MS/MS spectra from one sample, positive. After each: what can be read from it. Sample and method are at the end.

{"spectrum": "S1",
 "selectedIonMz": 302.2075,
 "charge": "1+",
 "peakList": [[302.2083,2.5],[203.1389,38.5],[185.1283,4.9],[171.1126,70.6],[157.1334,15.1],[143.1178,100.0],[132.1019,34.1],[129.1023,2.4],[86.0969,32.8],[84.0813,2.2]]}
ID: Ion C14H28N3O4+, likely [M+H]+ of C14H27N3O4; structure open. Class: Polypeptides. tR 3.4 min.
Ranked candidates for C14H27N3O4 [M+H]+: 12% Val-Ala-Ile, CCC(C)C(NC(=O)C(C)NC(=O)C(N)C(C)C)C(=O)O | 9% Val-Ala-Leu, CC(C)CC(NC(=O)C(C)NC(=O)C(N)C(C)C)C(=O)O | 79% none of these
Peaks: m/z 302.2083 precursor | m/z 203.1389 C9H19N2O3+ | m/z 185.1283 C9H17N2O2+ | m/z 171.1126 C8H15N2O2+ | m/z 157.1334 C8H17N2O+ | m/z 143.1178 C7H15N2O+ | m/z 132.1019 C6H14NO2+ | m/z 86.0969 C5H12N+

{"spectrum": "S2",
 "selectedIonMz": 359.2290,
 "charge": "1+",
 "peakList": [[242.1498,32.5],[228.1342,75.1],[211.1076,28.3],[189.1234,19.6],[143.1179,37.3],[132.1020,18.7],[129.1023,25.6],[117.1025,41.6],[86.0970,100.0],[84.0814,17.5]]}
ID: Ion C16H31N4O5+, likely [M+H]+ of C16H30N4O5; structure open. tR 3.4 min.
Peaks: m/z 242.1498 C11H20N3O3+ | m/z 228.1342 C10H18N3O3+ | m/z 211.1076 C10H15N2O3+ | m/z 189.1234 C8H17N2O3+ | m/z 143.1179 C7H15N2O+ | m/z 132.1020 C6H14NO2+ | m/z 129.1023 C6H13N2O+ | m/z 117.1025 C5H13N2O+ | m/z 86.0970 C5H12N+ | m/z 84.0814 C5H10N+

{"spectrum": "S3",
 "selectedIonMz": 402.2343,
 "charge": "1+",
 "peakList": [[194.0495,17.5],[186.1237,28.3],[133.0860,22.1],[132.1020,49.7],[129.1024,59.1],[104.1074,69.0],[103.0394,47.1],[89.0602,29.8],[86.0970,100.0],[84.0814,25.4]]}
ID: Ion C17H32N5O6+, likely [M+H]+ of C17H31N5O6; structure open. tR 3.5 min.
Peaks: m/z 186.1237 C8H16N3O2+ | m/z 133.0860 C6H13O3+ | m/z 132.1020 C6H14NO2+ | m/z 129.1024 C6H13N2O+ | m/z 104.1074 C5H14NO+ | m/z 103.0394 C4H7O3+ | m/z 89.0602 C4H9O2+ | m/z 86.0970 C5H12N+ | m/z 84.0814 C5H10N+

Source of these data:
Source given for the study: environmental samples
Acquired on: Q Exactive
Extract: PPL solid-phase extraction
Material: seawater dissolved organic matter
Method: positive mode
Data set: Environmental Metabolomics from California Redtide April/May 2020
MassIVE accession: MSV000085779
